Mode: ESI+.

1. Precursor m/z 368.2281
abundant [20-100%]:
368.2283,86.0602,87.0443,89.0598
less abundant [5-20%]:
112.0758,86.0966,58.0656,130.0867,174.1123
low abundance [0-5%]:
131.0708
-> Best ion formula, uncertain: C16H34NO8+. tR 129 s.
Annotated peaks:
  368.2283 C16H34NO8+ precursor
  174.1123 C8H16NO3+
  131.0708 C6H11O3+
  130.0867 C6H12NO2+
  112.0758 C6H10NO+
  89.0598 C4H9O2+
  87.0443 C4H7O2+
  86.0966 C5H12N+
  86.0602 C4H8NO+
  58.0656 C3H8N+

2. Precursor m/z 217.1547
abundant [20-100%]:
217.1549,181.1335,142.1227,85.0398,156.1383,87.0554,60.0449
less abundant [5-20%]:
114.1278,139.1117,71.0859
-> Ion C10H21N2O3+, likely [M+H]+ of C10H20N2O3; structure open. tR 166 s.
Annotated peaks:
  217.1549 C10H21N2O3+ precursor
  181.1335 C10H17N2O+ loss of 2 H2O
  156.1383 C9H18NO+ loss of CH3NO2
  142.1227 C8H16NO+ loss of C2H5NO2
  139.1117 C9H15O+ loss of CH6N2O2
  114.1278 C7H16N+
  87.0554 C3H7N2O+
  85.0398 C3H5N2O+
  71.0859 C5H11+
  60.0449 C2H6NO+

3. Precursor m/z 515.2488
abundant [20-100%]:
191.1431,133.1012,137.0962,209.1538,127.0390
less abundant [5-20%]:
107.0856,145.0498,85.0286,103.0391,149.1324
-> Ion formula C25H39O11+; adduct and structure open. tR 187 s.
Annotated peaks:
  209.1538 C13H21O2+
  191.1431 C13H19O+
  149.1324 C11H17+
  145.0498 C6H9O4+
  137.0962 C9H13O+
  133.1012 C10H13+
  127.0390 C6H7O3+
  107.0856 C8H11+
  103.0391 C4H7O3+
  85.0286 C4H5O2+

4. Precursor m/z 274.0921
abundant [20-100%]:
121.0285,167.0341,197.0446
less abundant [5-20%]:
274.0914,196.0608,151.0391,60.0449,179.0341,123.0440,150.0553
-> Putatively N-acetylneuraminate (C11H19NO9, [M+H-2H2O]+): CC(=O)NC1C(O)CC(O)(C(=O)O)OC1C(O)C(O)CO. tR 143 s.
Annotated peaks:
  274.0914 C11H16NO7+ precursor
  197.0446 C9H9O5+ loss of C2H7NO2
  196.0608 C9H10NO4+ loss of C2H6O3
  179.0341 C9H7O4+ loss of C2H9NO3
  167.0341 C8H7O4+
  151.0391 C8H7O3+
  150.0553 C8H8NO2+
  123.0440 C7H7O2+
  121.0285 C7H5O2+
  60.0449 C2H6NO+

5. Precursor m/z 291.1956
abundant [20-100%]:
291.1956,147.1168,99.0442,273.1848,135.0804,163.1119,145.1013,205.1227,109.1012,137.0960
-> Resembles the [M+H-2H2O]+ spectrum of Dihydroartemisinin (CC1CCC2C(C)C(O)OC3OC4(C)CCC1C32OO4, m/z 249.1485); the precursor differs by +C3H6. 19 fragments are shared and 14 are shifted. That gives C18H27O3+. The formula is firmer than the structure. tR 202 s.
Annotated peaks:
  291.1956 C18H27O3+ precursor
  273.1848 C18H25O2+ loss of H2O
  163.1119 C11H15O+
  147.1168 C11H15+
  145.1013 C11H13+
  137.0960 C9H13O+
  135.0804 C9H11O+
  109.1012 C8H13+

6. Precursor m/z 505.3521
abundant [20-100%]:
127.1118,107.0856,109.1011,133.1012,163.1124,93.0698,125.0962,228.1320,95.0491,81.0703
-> Ion formula C30H49O6+; adduct and structure open. Likely class: Prenol lipids. tR 250 s.
Annotated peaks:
  163.1124 C11H15O+
  133.1012 C10H13+
  127.1118 C8H15O+
  125.0962 C8H13O+
  109.1011 C8H13+
  107.0856 C8H11+
  95.0491 C6H7O+
  93.0698 C7H9+
  81.0703 C6H9+

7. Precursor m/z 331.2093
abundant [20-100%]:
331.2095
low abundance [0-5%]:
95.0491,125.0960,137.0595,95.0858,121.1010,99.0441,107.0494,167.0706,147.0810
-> Ion C15H32NaO6+, likely [M+Na]+ of C15H32O6; structure open. Likely class: Organooxygen compounds. Another ion of the same compound would help confirm this. tR 187 s.
Annotated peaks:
  331.2095 C15H32NaO6+ precursor
  147.0810 C10H11O+
  137.0595 C8H9O2+
  125.0960 C8H13O+
  121.1010 C9H13+
  107.0494 C7H7O+
  99.0441 C5H7O2+
  95.0858 C7H11+
  95.0491 C6H7O+

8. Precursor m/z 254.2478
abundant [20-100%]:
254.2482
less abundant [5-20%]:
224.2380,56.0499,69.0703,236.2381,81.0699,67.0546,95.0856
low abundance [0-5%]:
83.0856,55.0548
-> Ion formula C16H32NO+; adduct and structure open. tR 272 s.
Annotated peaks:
  254.2482 C16H32NO+ precursor
  236.2381 C16H30N+ loss of H2O
  224.2380 C15H30N+ loss of CH2O
  95.0856 C7H11+
  83.0856 C6H11+
  81.0699 C6H9+
  69.0703 C5H9+
  67.0546 C5H7+
  56.0499 C3H6N+
  55.0548 C4H7+

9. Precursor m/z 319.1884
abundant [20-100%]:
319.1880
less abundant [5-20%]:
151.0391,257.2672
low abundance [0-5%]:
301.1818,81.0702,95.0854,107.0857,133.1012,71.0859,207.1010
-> Ion formula C17H28NaO4+; adduct and structure open. Another ion of the same compound would help confirm this. tR 265 s.
Annotated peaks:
  319.1880 C17H28NaO4+ precursor
  207.1010 C12H15O3+
  151.0391 C8H7O3+
  133.1012 C10H13+
  107.0857 C8H11+
  95.0854 C7H11+
  81.0702 C6H9+
  71.0859 C5H11+

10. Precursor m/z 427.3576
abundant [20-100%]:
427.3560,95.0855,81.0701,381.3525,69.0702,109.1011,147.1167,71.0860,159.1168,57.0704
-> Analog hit: 7alpha-Hydroxycholesterol | CC(C)CCCC(C)C1CCC2C3C(O)C=C4CC(O)CCC4(C)C3CCC12C | [M+H-H2O]+ | delta +42.0106 | +C2H2O. (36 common, 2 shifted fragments) Ion formula C29H47O2+. The formula is firmer than the structure. tR 368 s.
Annotated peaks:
  427.3560 C29H47O2+ precursor
  159.1168 C12H15+
  147.1167 C11H15+
  109.1011 C8H13+
  95.0855 C7H11+
  81.0701 C6H9+
  71.0860 C5H11+
  69.0702 C5H9+
  57.0704 C4H9+

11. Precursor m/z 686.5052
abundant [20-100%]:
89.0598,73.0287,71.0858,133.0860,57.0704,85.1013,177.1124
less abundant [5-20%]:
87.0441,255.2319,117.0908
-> Ion C34H72NO12+, likely [M+NH4]+ of C34H68O12; structure open. tR 367 s.
Annotated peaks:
  255.2319 C16H31O2+
  177.1124 C8H17O4+
  133.0860 C6H13O3+
  117.0908 C6H13O2+
  89.0598 C4H9O2+
  87.0441 C4H7O2+
  85.1013 C6H13+
  73.0287 C3H5O2+
  71.0858 C5H11+
  57.0704 C4H9+
Structure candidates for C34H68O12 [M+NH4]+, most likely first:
  0.17 CCCCCCCCCCCCCOCCOCCOCCOCCOCCOCCOCCOCCOCCOCCC(=O)O
  0.12 CCCCCCCCCCCCCOCCOCCOCCOCCOCCOCCOCCOCCOCCOCCOC=O (in silico)
  0.71 not listed

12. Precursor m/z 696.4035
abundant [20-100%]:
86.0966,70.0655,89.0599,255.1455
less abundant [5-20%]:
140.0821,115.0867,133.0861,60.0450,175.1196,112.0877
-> Ion C31H54N9O9+, likely [M+H]+ of C31H53N9O9; structure open. tR 170 s.
Annotated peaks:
  255.1455 C11H19N4O3+
  175.1196 C6H15N4O2+
  140.0821 C6H10N3O+
  115.0867 C5H11N2O+
  112.0877 C5H10N3+
  86.0966 C5H12N+
  70.0655 C4H8N+
  60.0450 C2H6NO+

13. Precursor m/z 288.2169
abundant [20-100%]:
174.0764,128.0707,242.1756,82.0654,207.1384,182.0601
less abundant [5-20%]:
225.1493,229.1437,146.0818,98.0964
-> Ion formula C15H30NO4+; adduct and structure open. tR 173 s.
Annotated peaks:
  242.1756 C13H24NO3+ loss of C2H6O
  229.1437 C12H21O4+ loss of C3H9N
  225.1493 C13H21O3+ loss of C2H9NO
  207.1384 C13H19O2+ loss of C2H11NO2
  174.0764 C7H12NO4+
  146.0818 C6H12NO3+
  128.0707 C6H10NO2+
  98.0964 C6H12N+
  82.0654 C5H8N+

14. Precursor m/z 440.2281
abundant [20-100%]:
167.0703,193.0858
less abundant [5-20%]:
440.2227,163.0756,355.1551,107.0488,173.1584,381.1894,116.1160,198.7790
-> Ion C22H34NO8+, likely [M+NH4]+ of C22H30O8; structure open. tR 179 s.
Annotated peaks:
  355.1551 C21H23O5+ loss of CH11NO3
  193.0858 C11H13O3+
  167.0703 C9H11O3+
  163.0756 C10H11O2+
  107.0488 C7H7O+
Structure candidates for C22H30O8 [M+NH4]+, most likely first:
  0.34 5,5'-Dimethoxysecoisolariciresinol, COc1cc(CC(CO)C(CO)Cc2cc(OC)c(O)c(OC)c2)cc(OC)c1O
  0.05 COc1cc(CC(O)C(O)CC(O)CCc2cc(OC)c(O)c(OC)c2)ccc1O
  0.61 not listed

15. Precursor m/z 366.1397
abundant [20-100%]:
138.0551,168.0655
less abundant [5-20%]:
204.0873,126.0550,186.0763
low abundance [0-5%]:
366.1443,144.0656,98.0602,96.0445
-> [M+H-H2O]+, C14H25NO11, CC(=O)NC1C(O)OC(CO)C(OC2OC(CO)C(O)C(O)C2O)C1O, Gal.beta.1-4GlcNAc [level 2] Could also be Glycan Lacto-N-biose (CC(=O)NC1C(O)OC(CO)C(O)C1OC1OC(CO)C(O)C(O)C1O). tR 144 s.
Annotated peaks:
  204.0873 C8H14NO5+
  186.0763 C8H12NO4+
  168.0655 C8H10NO3+
  144.0656 C6H10NO3+
  138.0551 C7H8NO2+
  126.0550 C6H8NO2+

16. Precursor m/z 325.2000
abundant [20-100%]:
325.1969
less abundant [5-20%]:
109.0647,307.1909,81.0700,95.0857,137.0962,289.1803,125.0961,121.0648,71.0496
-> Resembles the [M+H-H2O]+ spectrum of FA 18:3;O2 (m/z 293.2111); the precursor differs by +O2. (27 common, 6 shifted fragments) That gives C18H29O5+. The link is tentative. tR 217 s.
Annotated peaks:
  307.1909 C18H27O4+ loss of H2O
  137.0962 C9H13O+
  125.0961 C8H13O+
  121.0648 C8H9O+
  109.0647 C7H9O+
  95.0857 C7H11+
  81.0700 C6H9+
  71.0496 C4H7O+

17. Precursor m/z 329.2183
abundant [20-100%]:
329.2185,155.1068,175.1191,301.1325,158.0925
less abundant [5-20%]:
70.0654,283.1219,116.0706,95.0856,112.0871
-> Ion C15H29N4O4+, likely [M+H]+ of C15H28N4O4; structure open. Likely class: Carboxylic acids and derivatives. tR 164 s.
Annotated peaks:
  329.2185 C15H29N4O4+ precursor
  175.1191 C6H15N4O2+
  158.0925 C6H12N3O2+
  155.1068 C9H15O2+
  116.0706 C5H10NO2+
  112.0871 C5H10N3+
  95.0856 C7H11+
  70.0654 C4H8N+

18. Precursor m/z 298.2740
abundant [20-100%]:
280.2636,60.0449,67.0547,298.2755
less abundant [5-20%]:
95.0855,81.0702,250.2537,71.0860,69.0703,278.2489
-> Ion formula C18H36NO2+; adduct and structure open. tR 273 s.
Annotated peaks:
  298.2755 C18H36NO2+ precursor
  280.2636 C18H34NO+ loss of H2O
  250.2537 C17H32N+ loss of CH4O2
  95.0855 C7H11+
  81.0702 C6H9+
  71.0860 C5H11+
  69.0703 C5H9+
  67.0547 C5H7+
  60.0449 C2H6NO+

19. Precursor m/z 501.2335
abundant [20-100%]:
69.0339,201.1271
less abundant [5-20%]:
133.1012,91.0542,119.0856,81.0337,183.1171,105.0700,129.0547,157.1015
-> Precursor ion composition C24H37O11+; no structure assigned. tR 215 s.
Annotated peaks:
  201.1271 C14H17O+
  183.1171 C14H15+
  157.1015 C12H13+
  133.1012 C10H13+
  129.0547 C6H9O3+
  119.0856 C9H11+
  105.0700 C8H9+
  91.0542 C7H7+
  81.0337 C5H5O+
  69.0339 C4H5O+

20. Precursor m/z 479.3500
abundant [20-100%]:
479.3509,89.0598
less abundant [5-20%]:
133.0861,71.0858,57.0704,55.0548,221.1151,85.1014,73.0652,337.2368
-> Ion formula C30H48NaO3+; adduct and structure open. Another ion of the same compound would help confirm this. tR 388 s.
Annotated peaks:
  479.3509 C30H48NaO3+ precursor
  221.1151 C11H18NaO3+
  85.1014 C6H13+
  73.0652 C4H9O+
  71.0858 C5H11+
  57.0704 C4H9+
  55.0548 C4H7+

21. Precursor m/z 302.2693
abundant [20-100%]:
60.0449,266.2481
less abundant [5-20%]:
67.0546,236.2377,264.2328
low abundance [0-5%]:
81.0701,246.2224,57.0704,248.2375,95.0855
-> Ion C17H36NO3+, likely [M+H]+ of C17H35NO3; structure open. tR 254 s.
Annotated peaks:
  266.2481 C17H32NO+ loss of 2 H2O
  236.2377 C16H30N+ loss of CH6O3
  67.0546 C5H7+
  60.0449 C2H6NO+
Structure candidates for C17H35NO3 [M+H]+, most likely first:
  0.08 2-dodecyl-5-(hydroxymethyl)pyrrolidine-3,4-diol, CCCCCCCCCCCCC1NC(CO)C(O)C1O
  0.07 CCC(O)CCCCCCCCC1CCC(O)C(CO)N1 (in silico)
  0.04 2-(hydroxymethyl)-6-undecylpiperidine-3,4-diol, CCCCCCCCCCCC1CC(O)C(O)C(CO)N1
  0.81 not listed

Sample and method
Organism: Homo sapiens
MS platform: Q Exactive
Study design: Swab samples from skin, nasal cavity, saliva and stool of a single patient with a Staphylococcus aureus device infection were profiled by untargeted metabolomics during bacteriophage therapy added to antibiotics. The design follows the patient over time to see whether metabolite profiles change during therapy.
Material: skin swab
Time: day 25
Extract: ethanol-water (1:1)
Method: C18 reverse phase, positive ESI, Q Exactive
Treatment: bacteriophage therapy with antibiotics
Clinical group: Staphylococcus aureus device infection
Study: Bacteriophage
Tags: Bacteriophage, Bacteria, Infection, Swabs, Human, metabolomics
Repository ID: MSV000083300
